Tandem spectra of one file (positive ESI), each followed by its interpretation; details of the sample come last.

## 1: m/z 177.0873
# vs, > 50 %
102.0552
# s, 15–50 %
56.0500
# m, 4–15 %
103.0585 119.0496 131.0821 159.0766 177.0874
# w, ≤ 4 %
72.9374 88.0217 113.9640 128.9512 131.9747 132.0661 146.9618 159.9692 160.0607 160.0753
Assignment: Ion C6H13N2O4+, likely [M+H]+ of C6H12N2O4; structure open. Likely class: Carboxylic acids and derivatives. Confidence 0.98. Retention time: 0.9 min.
Peaks:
  m/z 56.0500 C3H6N+ (loss of C3H7NO4)
  m/z 102.0552 C4H8NO2+ (loss of C2H5NO2)
  m/z 131.0821 C5H11N2O2+ (loss of CH2O2)
  m/z 159.0766 C6H11N2O3+ (loss of H2O)
  m/z 177.0874 C6H13N2O4+ precursor
Possible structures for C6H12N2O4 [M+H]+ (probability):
  Ethylenediaminediacetic acid, O=C(O)CNCCNCC(=O)O 41%
  2-[2-aminoethyl(carboxymethyl)amino]acetic acid, NCCN(CC(=O)O)CC(=O)O 11%
  other 48%

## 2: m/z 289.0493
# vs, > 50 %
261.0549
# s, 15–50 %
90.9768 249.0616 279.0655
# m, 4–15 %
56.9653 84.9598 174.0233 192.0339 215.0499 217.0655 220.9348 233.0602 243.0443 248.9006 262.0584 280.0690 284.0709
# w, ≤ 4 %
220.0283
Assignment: No confident match or formula. Retention time: 0.9 min.

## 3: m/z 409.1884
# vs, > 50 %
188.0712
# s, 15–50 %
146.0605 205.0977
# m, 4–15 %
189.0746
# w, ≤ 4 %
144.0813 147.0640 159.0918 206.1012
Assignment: Ion formula C22H25N4O4+; adduct and structure open. Likely class: Indoles and derivatives. Confidence 0.99. Retention time: 1.0 min.
Peaks:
  m/z 146.0605 C9H8NO+
  m/z 188.0712 C11H10NO2+
  m/z 205.0977 C11H13N2O2+
Possible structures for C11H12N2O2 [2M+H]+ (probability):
  Tryptophan, NC(Cc1c[nH]c2ccccc12)C(=O)O 30%
  other 70%

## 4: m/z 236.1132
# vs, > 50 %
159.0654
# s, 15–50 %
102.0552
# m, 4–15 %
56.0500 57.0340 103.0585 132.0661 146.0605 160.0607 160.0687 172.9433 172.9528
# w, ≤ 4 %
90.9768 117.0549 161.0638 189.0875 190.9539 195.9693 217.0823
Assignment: Ion formula C9H18NO6+; adduct and structure open. Confidence 1.00. Retention time: 1.1 min.
Peaks:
  m/z 57.0340 C3H5O+ (loss of C6H13NO5)
  m/z 159.0654 C7H11O4+ (loss of C2H7NO2)
  m/z 160.0607 C6H10NO4+ (loss of C3H8O2)

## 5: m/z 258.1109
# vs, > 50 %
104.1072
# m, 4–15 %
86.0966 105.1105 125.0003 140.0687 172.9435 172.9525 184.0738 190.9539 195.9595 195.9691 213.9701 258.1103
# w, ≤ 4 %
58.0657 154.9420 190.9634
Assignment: Ion formula C8H21NO6P+; adduct and structure open. Likely class: Glycerophospholipids. Confidence 1.00. Retention time: 1.1 min.
Peaks:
  m/z 86.0966 C5H12N+ (loss of C3H9O6P)
  m/z 104.1072 C5H14NO+ (loss of C3H7O5P)
  m/z 125.0003 C2H6O4P+ (loss of C6H15NO2)
  m/z 184.0738 C5H15NO4P+ (loss of C3H6O2)
  m/z 258.1103 C8H21NO6P+ precursor

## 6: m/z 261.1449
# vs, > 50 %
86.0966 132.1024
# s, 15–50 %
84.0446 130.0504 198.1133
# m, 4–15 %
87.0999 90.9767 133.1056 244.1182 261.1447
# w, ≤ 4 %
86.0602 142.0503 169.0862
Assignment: [M+H]+ of gamma-Glutamylleucine (C11H20N2O5); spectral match. CC(C)CC(NC(=O)CCC(N)C(=O)O)C(=O)O No standard was run, so an isomer is possible. Compound class: Carboxylic acids and derivatives. Retention time: 1.2 min.
Peaks:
  m/z 84.0446 C4H6NO+ (loss of C7H15NO4)
  m/z 86.0602 C4H8NO+ (loss of C7H13NO4)
  m/z 86.0966 C5H12N+ (loss of C6H9NO5)
  m/z 130.0504 C5H8NO3+ (loss of C6H13NO2)
  m/z 132.1024 C6H14NO2+ (loss of C5H7NO3)
  m/z 142.0503 C6H8NO3+ (loss of C5H13NO2)
  m/z 169.0862 C9H13O3+ (loss of C2H8N2O2)
  m/z 198.1133 C10H16NO3+ (loss of CH5NO2)
  m/z 244.1182 C11H18NO5+ (loss of NH3)
  m/z 261.1447 C11H21N2O5+ precursor

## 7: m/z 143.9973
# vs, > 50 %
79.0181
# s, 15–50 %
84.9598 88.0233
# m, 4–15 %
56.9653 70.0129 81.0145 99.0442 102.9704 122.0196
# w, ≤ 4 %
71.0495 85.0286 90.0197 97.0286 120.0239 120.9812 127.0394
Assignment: Unassigned. Retention time: 1.4 min.

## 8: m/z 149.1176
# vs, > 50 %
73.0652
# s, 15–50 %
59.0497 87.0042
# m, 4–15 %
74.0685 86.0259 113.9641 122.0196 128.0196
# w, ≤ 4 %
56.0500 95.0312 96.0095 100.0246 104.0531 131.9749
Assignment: Ion C7H17O3+, likely [M+H]+ of C7H16O3; structure open. Likely class: Organooxygen compounds. Confidence 0.94. Retention time: 1.6 min.
Peaks:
  m/z 59.0497 C3H7O+ (loss of C4H10O2)
  m/z 73.0652 C4H9O+ (loss of C3H8O2)
Possible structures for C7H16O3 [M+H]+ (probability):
  1-(1-methoxypropan-2-yloxy)propan-2-ol, COCC(C)OCC(C)O 13%
  2-(2-methoxypropoxy)propan-1-ol, COC(C)COC(C)CO 5%
  other 82%

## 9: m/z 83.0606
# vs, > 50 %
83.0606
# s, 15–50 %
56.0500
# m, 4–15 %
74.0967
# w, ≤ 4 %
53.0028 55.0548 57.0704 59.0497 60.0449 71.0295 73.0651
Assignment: Ion C4H7N2+, likely [M+H]+ of C4H6N2; structure open. Confidence 0.96. Retention time: 1.6 min.
Peaks:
  m/z 56.0500 C3H6N+ (loss of HCN)
  m/z 83.0606 C4H7N2+ precursor
Possible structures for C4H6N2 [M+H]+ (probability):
  Fomepizole, Cc1cn[nH]c1 35%
  4-methylimidazole, Cc1cnc[nH]1 6%
  other 59%

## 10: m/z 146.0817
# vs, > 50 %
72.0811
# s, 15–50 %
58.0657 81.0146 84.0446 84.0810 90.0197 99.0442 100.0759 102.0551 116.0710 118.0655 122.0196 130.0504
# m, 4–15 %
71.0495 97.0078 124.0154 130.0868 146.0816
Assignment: Ion C6H12NO3+, likely [M+H]+ of C6H11NO3; structure open. Likely class: Carboxylic acids and derivatives. Confidence 0.90. Retention time: 1.7 min.
Peaks:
  m/z 58.0657 C3H8N+ (loss of C3H4O3)
  m/z 71.0495 C4H7O+ (loss of C2H5NO2)
  m/z 72.0811 C4H10N+ (loss of C2H2O3)
  m/z 84.0446 C4H6NO+ (loss of C2H6O2)
  m/z 84.0810 C5H10N+ (loss of CH2O3)
  m/z 90.0197 C2H4NO3+ (loss of C4H8)
  m/z 99.0442 C5H7O2+ (loss of CH5NO)
  m/z 100.0759 C5H10NO+ (loss of CH2O2)
  m/z 102.0551 C4H8NO2+ (loss of C2H4O)
  m/z 116.0710 C5H10NO2+ (loss of CH2O)
  m/z 130.0504 C5H8NO3+ (loss of CH4)
  m/z 146.0816 C6H12NO3+ precursor
Possible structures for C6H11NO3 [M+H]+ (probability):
  N-Isobutyrylglycine, CC(C)C(=O)NCC(=O)O 6%
  N-butyrylglycine, CCCC(=O)NCC(=O)O 4%
  2-acetamidobutanoic acid, CCC(NC(C)=O)C(=O)O 3%
  other 87%

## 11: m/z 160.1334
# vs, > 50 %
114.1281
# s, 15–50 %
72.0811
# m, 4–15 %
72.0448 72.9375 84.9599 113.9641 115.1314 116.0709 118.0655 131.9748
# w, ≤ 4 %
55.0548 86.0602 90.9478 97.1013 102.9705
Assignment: Ion formula C8H18NO2+; adduct and structure open. Likely class: Carboxylic acids and derivatives. Confidence 1.00. Retention time: 1.7 min.
Peaks:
  m/z 72.0448 C3H6NO+ (loss of C5H12O)
  m/z 72.0811 C4H10N+ (loss of C4H8O2)
  m/z 114.1281 C7H16N+ (loss of CH2O2)
  m/z 116.0709 C5H10NO2+ (loss of C3H8)

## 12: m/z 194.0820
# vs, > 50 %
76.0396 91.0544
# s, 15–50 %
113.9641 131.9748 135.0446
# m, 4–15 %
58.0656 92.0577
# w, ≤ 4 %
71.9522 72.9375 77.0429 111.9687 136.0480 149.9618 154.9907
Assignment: C10H11NO3, seen as [M+H]+; assigned to Phenylacetylglycine, O=C(O)CNC(=O)Cc1ccccc1. Confidence 0.95. Retention time: 1.8 min.
Peaks:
  m/z 58.0656 C3H8N+ (loss of C7H4O3)
  m/z 76.0396 C2H6NO2+ (loss of C8H6O)
  m/z 91.0544 C7H7+ benzyl/tropylium
  m/z 135.0446 C8H7O2+ (loss of C2H5NO)
Possible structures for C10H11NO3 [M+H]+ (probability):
  Phenylacetylglycine, O=C(O)CNC(=O)Cc1ccccc1 95%
  other 5%

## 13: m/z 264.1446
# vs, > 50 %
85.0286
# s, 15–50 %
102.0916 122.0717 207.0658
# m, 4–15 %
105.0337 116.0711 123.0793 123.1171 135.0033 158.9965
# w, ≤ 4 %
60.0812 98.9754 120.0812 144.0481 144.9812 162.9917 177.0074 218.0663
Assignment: Lipid: CAR 4:0;O2 (C11H21NO6, [M+H]+). The places of the oxygens and of any double bond are not determined. Retention time: 1.8 min.
Peaks:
  m/z 85.0286 C4H5O2+ (loss of C7H17NO4)
  m/z 102.0916 C5H12NO+ (loss of C6H10O5)
  m/z 105.0337 C7H5O+ (loss of C4H17NO5)
  m/z 116.0711 C5H10NO2+ (loss of C6H12O4)
  m/z 123.1171 C9H15+ (loss of C2H7NO6)

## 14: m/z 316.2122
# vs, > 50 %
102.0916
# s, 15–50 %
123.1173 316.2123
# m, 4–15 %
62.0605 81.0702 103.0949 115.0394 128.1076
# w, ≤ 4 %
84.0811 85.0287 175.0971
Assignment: Ion C16H30NO5+, likely [M+H]+ of C16H29NO5; structure open. Likely class: Fatty Acyls. Confidence 0.91. Retention time: 1.8 min.
Peaks:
  m/z 62.0605 C2H8NO+
  m/z 81.0702 C6H9+
  m/z 102.0916 C5H12NO+
  m/z 115.0394 C5H7O3+
  m/z 123.1173 C9H15+ (loss of C7H15NO5)
  m/z 128.1076 C7H14NO+ (loss of C9H16O4)
  m/z 316.2123 C16H30NO5+ precursor
Possible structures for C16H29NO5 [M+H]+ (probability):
  COC(=O)CCC(=O)OCCN1C(C)(C)CC(O)CC1(C)C 11%
  CC1(C)CC(OC(=O)CCCC(=O)O)CC(C)(C)N1CCO (in silico) 3%
  COC(=O)CCC(=O)OC1CC(C)(C)N(CCO)C(C)(C)C1 (in silico) 3%
  other 83%

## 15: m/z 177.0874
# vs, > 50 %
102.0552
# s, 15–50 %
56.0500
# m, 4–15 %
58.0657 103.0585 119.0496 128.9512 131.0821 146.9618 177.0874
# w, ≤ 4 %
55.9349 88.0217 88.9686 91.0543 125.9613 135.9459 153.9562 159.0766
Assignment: Ion C6H13N2O4+, likely [M+H]+ of C6H12N2O4; structure open. Likely class: Carboxylic acids and derivatives. Confidence 0.98. Retention time: 1.9 min.
Peaks:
  m/z 56.0500 C3H6N+ (loss of C3H7NO4)
  m/z 58.0657 C3H8N+ (loss of C3H5NO4)
  m/z 102.0552 C4H8NO2+ (loss of C2H5NO2)
  m/z 131.0821 C5H11N2O2+ (loss of CH2O2)
  m/z 177.0874 C6H13N2O4+ precursor
Possible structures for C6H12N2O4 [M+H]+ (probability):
  Ethylenediaminediacetic acid, O=C(O)CNCCNCC(=O)O 45%
  2-amino-3-(carboxymethylamino)butanoic acid, CC(NCC(=O)O)C(N)C(=O)O 25%
  2-amino-4-(2-aminoacetyl)oxybutanoic acid, NCC(=O)OCCC(N)C(=O)O 6%
  other 24%

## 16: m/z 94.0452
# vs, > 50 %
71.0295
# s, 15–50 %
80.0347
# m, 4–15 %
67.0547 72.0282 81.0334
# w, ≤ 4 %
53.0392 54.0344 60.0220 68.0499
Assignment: Not annotated. Retention time: 1.9 min.

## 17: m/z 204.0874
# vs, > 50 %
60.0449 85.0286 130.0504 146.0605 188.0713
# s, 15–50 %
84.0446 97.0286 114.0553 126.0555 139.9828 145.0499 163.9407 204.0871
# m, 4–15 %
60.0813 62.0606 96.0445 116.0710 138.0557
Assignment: Ion formula C8H14NO5+; adduct and structure open. Confidence 0.97. Retention time: 2.0 min.
Peaks:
  m/z 60.0449 C2H6NO+ (loss of C6H8O4)
  m/z 60.0813 C3H10N+ (loss of C5H4O5)
  m/z 62.0606 C2H8NO+ (loss of C6H6O4)
  m/z 84.0446 C4H6NO+ (loss of C4H8O4)
  m/z 85.0286 C4H5O2+ (loss of C4H9NO3)
  m/z 96.0445 C5H6NO+ (loss of C3H8O4)
  m/z 97.0286 C5H5O2+ (loss of C3H9NO3)
  m/z 114.0553 C5H8NO2+ (loss of C3H6O3)
  m/z 116.0710 C5H10NO2+ (loss of C3H4O3)
  m/z 126.0555 C6H8NO2+ (loss of C2H6O3)
  m/z 130.0504 C5H8NO3+ (loss of C3H6O2)
  m/z 138.0557 C7H8NO2+ (loss of CH6O3)
  m/z 145.0499 C6H9O4+ (loss of C2H5NO)
  m/z 204.0871 C8H14NO5+ precursor
Possible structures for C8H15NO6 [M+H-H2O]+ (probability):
  N-Acetyl-glucopyranosylamine, CC(=O)NC1OC(CO)C(O)C(O)C1O 11%
  other 89%

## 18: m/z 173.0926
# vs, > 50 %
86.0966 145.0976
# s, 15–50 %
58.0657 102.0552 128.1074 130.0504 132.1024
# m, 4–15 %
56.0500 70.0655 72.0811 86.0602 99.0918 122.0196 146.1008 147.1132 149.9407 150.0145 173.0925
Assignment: Ion C7H13N2O3+, likely [M+H]+ of C7H12N2O3; structure open. Likely class: Carboxylic acids and derivatives. Confidence 0.82. Retention time: 2.0 min.
Peaks:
  m/z 56.0500 C3H6N+ (loss of C4H7NO3)
  m/z 58.0657 C3H8N+ (loss of C4H5NO3)
  m/z 70.0655 C4H8N+ (loss of C3H5NO3)
  m/z 72.0811 C4H10N+ (loss of C3H3NO3)
  m/z 86.0602 C4H8NO+ (loss of C3H5NO2)
  m/z 86.0966 C5H12N+ (loss of C2HNO3)
  m/z 99.0918 C5H11N2+ (loss of C2H2O3)
  m/z 102.0552 C4H8NO2+ (loss of C3H5NO)
  m/z 130.0504 C5H8NO3+ (loss of C2H5N)
  m/z 145.0976 C6H13N2O2+ (loss of CO)
  m/z 173.0925 C7H13N2O3+ precursor
Possible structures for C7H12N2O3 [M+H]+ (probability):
  2-(4-methyl-2-oxopiperazin-1-yl)acetic acid, CN1CCN(CC(=O)O)C(=O)C1 9%
  1,4-dimethyl-5-oxopiperazine-2-carboxylic acid, CN1CC(C(=O)O)N(C)CC1=O 4%
  other 87%

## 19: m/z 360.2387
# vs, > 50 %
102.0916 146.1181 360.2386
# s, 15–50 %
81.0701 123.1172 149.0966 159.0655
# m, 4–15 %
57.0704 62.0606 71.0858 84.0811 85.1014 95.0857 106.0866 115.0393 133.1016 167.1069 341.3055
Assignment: Ion C18H34NO6+, likely [M+H]+ of C18H33NO6; structure open. Confidence 0.95. Retention time: 2.0 min.
Peaks:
  m/z 57.0704 C4H9+
  m/z 62.0606 C2H8NO+
  m/z 71.0858 C5H11+
  m/z 81.0701 C6H9+
  m/z 84.0811 C5H10N+
  m/z 85.1014 C6H13+
  m/z 95.0857 C7H11+
  m/z 102.0916 C5H12NO+
  m/z 106.0866 C4H12NO2+
  m/z 115.0393 C5H7O3+
  m/z 123.1172 C9H15+
  m/z 133.1016 C10H13+
  m/z 146.1181 C7H16NO2+
  m/z 149.0966 C10H13O+
  m/z 159.0655 C7H11O4+
  m/z 167.1069 C10H15O2+ (loss of C8H19NO4)
  m/z 360.2386 C18H34NO6+ precursor
Possible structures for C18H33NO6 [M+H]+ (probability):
  COC(=O)CCC(=O)OC1CC(C)(C)N(OCC(C)(C)O)C(C)(C)C1 4%
  CC(C)(O)CON1C(C)(C)CC(OC(=O)CCCC(=O)O)CC1(C)C 3%
  CC1(C)CC(O)CC(C)(C)N1CCOCCOC(=O)CCCC(=O)O (in silico) 3%
  other 90%

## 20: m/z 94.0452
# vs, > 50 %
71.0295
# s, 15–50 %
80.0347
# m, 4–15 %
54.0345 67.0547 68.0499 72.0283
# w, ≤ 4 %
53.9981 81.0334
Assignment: No annotation. Retention time: 2.1 min.

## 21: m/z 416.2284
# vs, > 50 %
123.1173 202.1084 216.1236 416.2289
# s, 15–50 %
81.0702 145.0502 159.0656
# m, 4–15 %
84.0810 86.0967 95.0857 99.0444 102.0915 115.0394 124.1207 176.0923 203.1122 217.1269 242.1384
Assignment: Ion C20H34NO8+, likely [M+H]+ of C20H33NO8; structure open. Confidence 0.95. Retention time: 2.1 min.
Peaks:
  m/z 81.0702 C6H9+
  m/z 84.0810 C5H10N+
  m/z 86.0967 C5H12N+
  m/z 95.0857 C7H11+
  m/z 99.0444 C5H7O2+
  m/z 102.0915 C5H12NO+
  m/z 115.0394 C5H7O3+
  m/z 123.1173 C9H15+
  m/z 145.0502 C6H9O4+
  m/z 159.0656 C7H11O4+
  m/z 176.0923 C7H14NO4+
  m/z 202.1084 C9H16NO4+
  m/z 216.1236 C10H18NO4+
  m/z 242.1384 C12H20NO4+ (loss of C8H14O4)
  m/z 416.2289 C20H34NO8+ precursor

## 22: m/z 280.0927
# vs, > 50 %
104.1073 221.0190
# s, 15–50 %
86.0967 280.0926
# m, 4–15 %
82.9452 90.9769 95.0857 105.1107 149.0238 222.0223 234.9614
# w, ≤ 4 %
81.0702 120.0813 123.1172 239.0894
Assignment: C8H20NO6P, seen as [M+Na]+; assigned to Glycero-3-phosphocholine, C[N+](C)(C)CCOP(=O)([O-])OCC(O)CO. Likely class: Glycerophospholipids. Confidence 0.95. Retention time: 2.3 min.
Peaks:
  m/z 86.0967 C5H12N+ (loss of C3H8NaO6P)
  m/z 95.0857 C7H11+ (loss of CH9NNaO6P)
  m/z 104.1073 C5H14NO+ choline
  m/z 221.0190 C5H11NaO6P+ from *CCOP(=O)([O-])OCC(O)CO
  m/z 280.0926 C8H20NNaO6P+ precursor
Possible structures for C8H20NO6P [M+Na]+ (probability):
  Glycero-3-phosphocholine, C[N+](C)(C)CCOP(=O)([O-])OCC(O)CO 95%
  other 5%

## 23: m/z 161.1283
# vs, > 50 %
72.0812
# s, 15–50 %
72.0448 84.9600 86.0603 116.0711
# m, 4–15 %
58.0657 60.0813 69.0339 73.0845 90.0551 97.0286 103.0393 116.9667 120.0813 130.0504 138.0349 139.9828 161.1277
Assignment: Ion formula C7H17N2O2+; adduct and structure open. Confidence 0.98. Retention time: 2.3 min.
Peaks:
  m/z 58.0657 C3H8N+ (loss of C4H9NO2)
  m/z 60.0813 C3H10N+ (loss of C4H7NO2)
  m/z 69.0339 C4H5O+ (loss of C3H12N2O)
  m/z 72.0448 C3H6NO+ (loss of C4H11NO)
  m/z 72.0812 C4H10N+ (loss of C3H7NO2)
  m/z 86.0603 C4H8NO+ (loss of C3H9NO)
  m/z 90.0551 C3H8NO2+ (loss of C4H9N)
  m/z 116.0711 C5H10NO2+ (loss of C2H7N)
  m/z 161.1277 C7H17N2O2+ precursor

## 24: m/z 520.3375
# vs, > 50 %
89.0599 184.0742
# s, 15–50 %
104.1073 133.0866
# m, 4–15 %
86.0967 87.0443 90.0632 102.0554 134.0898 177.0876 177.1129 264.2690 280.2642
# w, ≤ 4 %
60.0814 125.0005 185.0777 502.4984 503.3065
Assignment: [M+H]+ of LPC 18:2, C26H50NO7P (rule-based lipid annotation). Retention time: 2.3 min.
Peaks:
  m/z 86.0967 C5H12N+
  m/z 87.0443 C4H7O2+
  m/z 102.0554 C4H8NO2+
  m/z 104.1073 C5H14NO+
  m/z 184.0742 C5H15NO4P+
  m/z 264.2690 C18H34N+
  m/z 280.2642 C18H34NO+

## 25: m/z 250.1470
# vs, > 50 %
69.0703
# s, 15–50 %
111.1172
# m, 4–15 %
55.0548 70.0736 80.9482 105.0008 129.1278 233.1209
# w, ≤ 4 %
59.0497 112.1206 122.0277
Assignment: Ion formula C11H24NO3S+; adduct and structure open. Likely class: Carboxylic acids and derivatives. Confidence 1.00. Retention time: 2.5 min.
Peaks:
  m/z 55.0548 C4H7+ (loss of C7H17NO3S)
  m/z 69.0703 C5H9+ (loss of C6H15NO3S)
  m/z 105.0008 C3H5O2S+ (loss of C8H19NO)
  m/z 111.1172 C8H15+ (loss of C3H9NO3S)
  m/z 129.1278 C8H17O+ (loss of C3H7NO2S)
  m/z 233.1209 C11H21O3S+ (loss of NH3)

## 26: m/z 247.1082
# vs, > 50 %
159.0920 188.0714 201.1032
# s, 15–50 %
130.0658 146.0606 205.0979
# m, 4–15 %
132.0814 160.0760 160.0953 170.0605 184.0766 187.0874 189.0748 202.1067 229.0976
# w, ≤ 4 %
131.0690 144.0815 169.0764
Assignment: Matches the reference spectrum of N-Acetyltryptophan. Formula C13H14N2O3, ion [M+H]+, structure CC(=O)NC(Cc1c[nH]c2ccccc12)C(=O)O. Class: Carboxylic acids and derivatives. Retention time: 2.5 min.
Peaks:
  m/z 130.0658 C9H8N+ indolylmethyl (quinolinium)
  m/z 132.0814 C9H10N+ from *Cc1c[nH]c2ccccc12
  m/z 144.0815 C10H10N+ (loss of C3H5NO3)
  m/z 146.0606 C9H8NO+ (loss of C4H7NO2)
  m/z 159.0920 C10H11N2+ tryptophan immonium
  m/z 160.0760 C10H10NO+ (loss of C3H5NO2)
  m/z 169.0764 C11H9N2+ (loss of C2H6O3)
  m/z 170.0605 C11H8NO+ (loss of C2H7NO2)
  m/z 184.0766 C12H10NO+ (loss of CH5NO2)
  m/z 187.0874 C11H11N2O+ (loss of C2H4O2)
  m/z 188.0714 C11H10NO2+ from *C(Cc1c[nH]c2ccccc12)C(=O)O
  m/z 201.1032 C12H13N2O+ (loss of CH2O2)
  m/z 205.0979 C11H13N2O2+ (loss of C2H2O)
  m/z 229.0976 C13H13N2O2+ (loss of H2O)

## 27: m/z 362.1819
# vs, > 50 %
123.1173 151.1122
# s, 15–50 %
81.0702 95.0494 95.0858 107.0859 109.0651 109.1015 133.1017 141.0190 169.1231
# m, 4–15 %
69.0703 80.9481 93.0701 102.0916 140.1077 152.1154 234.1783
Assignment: Ion C16H28NO8+, likely [M+NH4]+ of C16H24O8; structure open. Confidence 0.98. Retention time: 2.5 min.
Peaks:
  m/z 69.0703 C5H9+
  m/z 81.0702 C6H9+
  m/z 93.0701 C7H9+
  m/z 95.0494 C6H7O+
  m/z 95.0858 C7H11+
  m/z 107.0859 C8H11+
  m/z 109.0651 C7H9O+
  m/z 109.1015 C8H13+
  m/z 123.1173 C9H15+
  m/z 133.1017 C10H13+
  m/z 141.0190 C6H5O4+
  m/z 151.1122 C10H15O+
  m/z 169.1231 C10H17O2+ (loss of C6H11NO6)

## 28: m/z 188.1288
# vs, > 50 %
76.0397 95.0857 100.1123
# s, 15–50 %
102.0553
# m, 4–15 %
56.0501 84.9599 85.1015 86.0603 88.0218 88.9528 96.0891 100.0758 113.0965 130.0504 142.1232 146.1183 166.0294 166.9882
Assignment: Ion C9H18NO3+, likely [M+H]+ of C9H17NO3; structure open. Likely class: Carboxylic acids and derivatives. Confidence 0.94. Retention time: 2.7 min.
Peaks:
  m/z 56.0501 C3H6N+ (loss of C6H12O3)
  m/z 76.0397 C2H6NO2+ (loss of C7H12O)
  m/z 85.1015 C6H13+ (loss of C3H5NO3)
  m/z 86.0603 C4H8NO+ (loss of C5H10O2)
  m/z 95.0857 C7H11+ (loss of C2H7NO3)
  m/z 100.0758 C5H10NO+ (loss of C4H8O2)
  m/z 100.1123 C6H14N+ (loss of C3H4O3)
  m/z 102.0553 C4H8NO2+ (loss of C5H10O)
  m/z 113.0965 C7H13O+ (loss of C2H5NO2)
  m/z 130.0504 C5H8NO3+ (loss of C4H10)
  m/z 142.1232 C8H16NO+ (loss of CH2O2)
  m/z 146.1183 C7H16NO2+ (loss of C2H2O)

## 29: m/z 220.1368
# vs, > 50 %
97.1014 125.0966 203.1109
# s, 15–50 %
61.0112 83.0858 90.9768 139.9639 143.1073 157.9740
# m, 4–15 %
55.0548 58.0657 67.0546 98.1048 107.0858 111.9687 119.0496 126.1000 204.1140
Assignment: Ion formula C10H22NO2S+; adduct and structure open. Confidence 0.96. Retention time: 2.7 min.
Peaks:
  m/z 55.0548 C4H7+ (loss of C6H15NO2S)
  m/z 58.0657 C3H8N+ (loss of C7H14O2S)
  m/z 61.0112 C2H5S+ (loss of C8H17NO2)
  m/z 67.0546 C5H7+ (loss of C5H15NO2S)
  m/z 83.0858 C6H11+ (loss of C4H11NO2S)
  m/z 97.1014 C7H13+ (loss of C3H9NO2S)
  m/z 107.0858 C8H11+ (loss of C2H11NO2S)
  m/z 125.0966 C8H13O+ (loss of C2H9NOS)
  m/z 143.1073 C8H15O2+ (loss of C2H7NS)
  m/z 203.1109 C10H19O2S+ (loss of NH3)

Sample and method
Organism: Mus musculus
Acquired on: Q Exactive
Preparation in this study: Blood plasma untargeted LC-MS/MS on a Q Exactive.
Material: blood plasma
Time: 10 weeks
Title: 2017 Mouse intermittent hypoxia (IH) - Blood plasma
